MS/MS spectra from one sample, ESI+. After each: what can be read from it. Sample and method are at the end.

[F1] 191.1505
[57.070, 7] [C4H9+]
[68.050, 100] [C4H6N+]
[80.946, 12]
[85.077, 29] [C4H9N2+]
[86.061, 80] [C4H8NO+]
[89.072, 51] [C3H9N2O+]
[116.967, 33]
[139.982, 51]
[144.962, 7]
[154.969, 12]
[156.113, 8] [C7H14N3O+]
[167.977, 80]
[178.948, 8]
[191.149, 33] [C7H19N4O2+ (precursor)]
Assignment: Composition C7H19N4O2+; not identified further. Retention time: 35 s.

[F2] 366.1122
[70.066, 10] [C4H8N+]
[91.055, 6] [C7H7+]
[106.066, 100] [C7H8N+]
[134.060, 5] [C8H8NO+]
[158.027, 6] [C6H8NO2S+]
[164.053, 7] [C9H10NS+]
[187.054, 6]
Assignment: Likely formula C16H19N3O5S ([M+H]+, ion C16H20N3O5S+). Retention time: 161 s.
Ranked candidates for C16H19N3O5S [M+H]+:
0.19 CC1CSC(C(NC(=O)C(N)c2ccccc2)C(=O)O)N=C1C(=O)O
0.06 CC1(C)C(C(=O)O)N2C(=O)C(NC(=O)C(N)c3ccccc3)C2S1=O
0.75 none of these

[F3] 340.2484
[57.070, 10] [C4H9+]
[74.097, 100] [C4H12N+]
[78.894, 5]
[165.926, 5]
[219.866, 18]
[303.328, 7]
Assignment: Composition C19H34NO4+; not identified further. Retention time: 216 s.
Ranked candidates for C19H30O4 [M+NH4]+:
0.16 Rapanone, CCCCCCCCCCCCCC1=C(O)C(=O)C=C(O)C1=O
0.84 none of these

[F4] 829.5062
[83.050, 31] [C5H7O+]
[88.076, 16] [C4H10NO+]
[98.097, 11] [C6H12N+]
[100.076, 5] [C5H10NO+]
[101.060, 54] [C5H9O2+]
[116.071, 8] [C5H10NO2+]
[127.076, 13] [C7H11O2+]
[128.107, 19] [C7H14NO+]
[132.102, 7] [C6H14NO2+]
[142.123, 16] [C8H16NO+]
[145.086, 15] [C7H13O3+]
[156.102, 12] [C8H14NO2+]
[174.113, 100] [C8H16NO3+]
[303.312, 7]
Assignment: Composition C42H73N2O14+; not identified further. Retention time: 230 s.

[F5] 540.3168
[58.066, 5] [C3H8N+]
[84.081, 5] [C5H10N+]
[87.045, 15] [C4H7O2+]
[88.076, 40] [C4H10NO+]
[98.097, 16] [C6H12N+]
[100.076, 5] [C5H10NO+]
[101.084, 6]
[114.091, 8] [C6H12NO+]
[115.099, 7]
[116.071, 19] [C5H10NO2+]
[132.102, 7] [C6H14NO2+]
[156.102, 14] [C8H14NO2+]
[174.113, 100] [C8H16NO3+]
[223.040, 4]
Assignment: Composition C28H46NO9+; not identified further. Retention time: 233 s.

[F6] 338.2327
[57.071, 10] [C4H9+]
[74.097, 100] [C4H12N+]
[218.879, 12]
Assignment: Composition C19H32NO4+; not identified further. Retention time: 245 s.

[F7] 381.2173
[51.043, 7]
[71.050, 6]
[93.070, 27] [C7H9+]
[122.097, 22] [C8H12N+]
[144.081, 100] [C10H10N+]
[165.091, 12] [C10H13O2+]
[168.081, 14] [C12H10N+]
[170.096, 9] [C12H12N+]
[217.134, 10] [C13H17N2O+]
[228.102, 10] [C14H14NO2+]
[308.164, 9]
[335.174, 7]
[381.221, 15] [C23H29N2O3+ (precursor)]
Assignment: Likely formula C23H28N2O3 ([M+H]+, ion C23H29N2O3+). Retention time: 280 s.

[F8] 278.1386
[79.055, 18] [C6H7+]
[81.070, 13] [C6H9+]
[91.055, 10] [C7H7+]
[109.065, 8] [C7H9O+]
[111.044, 95] [C6H7O2+]
[124.076, 13] [C7H10NO+]
[170.081, 7] [C8H12NO3+]
[214.123, 12] [C14H16NO+]
[216.790, 20]
[232.133, 11] [C14H18NO2+]
[242.119, 21] [C15H16NO2+]
[250.143, 9]
[260.128, 52] [C15H18NO3+]
[278.139, 100] [C15H20NO4+ (precursor)]
Assignment: Composition C15H20NO4+; not identified further. Retention time: 293 s.

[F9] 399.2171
[105.070, 24] [C8H9+]
[119.086, 26] [C9H11+]
[121.102, 26] [C9H13+]
[131.086, 24] [C10H11+]
[133.101, 22] [C10H13+]
[143.086, 33] [C11H11+]
[145.101, 43] [C11H13+]
[147.117, 24] [C11H15+]
[151.039, 33] [C8H7O3+]
[157.102, 21] [C12H13+]
[239.180, 30]
[257.190, 41]
[363.195, 25] [C24H27O3+]
[399.216, 100] [C24H31O5+ (precursor)]
Assignment: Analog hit: Resibufogenin | CC12CCC(O)CC1CCC1C2CCC2(C)C(c3ccc(=O)oc3)CC3OC312 | [M+H]+ | delta +13.9793 | +O -H2. Likely C24H30O5, observed as [M+H]+. Treat the relationship as a lead only. Retention time: 433 s.

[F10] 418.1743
[50.998, 6]
[74.097, 7] [C4H12N+]
[90.977, 7]
[97.989, 6]
[144.081, 15] [C10H10N+]
[209.121, 7]
[218.253, 7]
[224.286, 13]
[225.141, 14]
[309.161, 10] [C19H21N2O2+]
[369.131, 12]
[369.181, 100] [C21H25N2O4+]
[373.153, 7] [C21H22N2NaO3+]
[391.164, 56] [C21H24N2NaO4+]
Assignment: Likely formula C22H25N3O4 ([M+Na]+, ion C22H25N3NaO4+). Retention time: 531 s.

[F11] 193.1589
[81.070, 17] [C6H9+]
[83.086, 33] [C6H11+]
[85.102, 20] [C6H13+]
[93.070, 23] [C7H9+]
[95.086, 41] [C7H11+]
[107.086, 36] [C8H11+]
[109.102, 45] [C8H13+]
[119.086, 28] [C9H11+]
[123.081, 28] [C8H11O+]
[133.101, 19] [C10H13+]
[135.117, 28] [C10H15+]
[137.096, 91] [C9H13O+]
[175.148, 20] [C13H19+]
[193.159, 100] [C13H21O+ (precursor)]
Assignment: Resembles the [M+H-H2O]+ spectrum of 2,4,7,9-Tetramethyl-5-decyne-4,7-diol (CC(C)CC(C)(O)C#CC(C)(O)CC(C)C, m/z 209.1900); the precursor differs by -CH4. Ion formula C13H21O+. Treat the relationship as a lead only. Retention time: 590 s.

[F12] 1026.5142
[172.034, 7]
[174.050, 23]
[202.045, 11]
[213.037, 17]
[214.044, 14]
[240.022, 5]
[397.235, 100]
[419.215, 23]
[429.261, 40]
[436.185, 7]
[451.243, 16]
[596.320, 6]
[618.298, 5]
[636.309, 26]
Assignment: Unassigned. Retention time: 626 s.

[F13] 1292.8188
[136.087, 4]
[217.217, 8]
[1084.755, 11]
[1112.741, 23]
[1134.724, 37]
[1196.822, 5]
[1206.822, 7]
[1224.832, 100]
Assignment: No annotation. Retention time: 648 s.

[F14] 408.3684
[57.071, 25] [C4H9+]
[69.071, 5] [C5H9+]
[71.086, 26] [C5H11+]
[74.097, 26]
[81.019, 4] [CH5O4+]
[85.102, 15] [C6H13+]
[89.060, 100]
[133.086, 31]
[142.181, 4]
[149.096, 5] [C10H13O+]
[195.122, 22] [C8H19O5+]
[216.754, 15]
[303.309, 6]
Assignment: Composition C22H50NO5+; not identified further. Class: Organooxygen compounds. Retention time: 658 s.

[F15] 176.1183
[67.055, 21] [C5H7+]
[68.955, 5]
[82.053, 12]
[94.066, 100] [C6H8N+]
[124.964, 5]
[135.092, 29] [C8H11N2+]
[151.024, 11]
[161.082, 7]
[169.035, 34]
[176.119, 98] [C10H14N3+ (precursor)]
Assignment: Composition C10H14N3+; not identified further. Retention time: 889 s.

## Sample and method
Acquired on: Q Exactive HF
Preparation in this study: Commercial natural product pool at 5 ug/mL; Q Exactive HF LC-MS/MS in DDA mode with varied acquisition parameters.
Method: DDA, apex trigger on
Material: commercial natural products pool
Dose: 5 ug/mL
Dataset: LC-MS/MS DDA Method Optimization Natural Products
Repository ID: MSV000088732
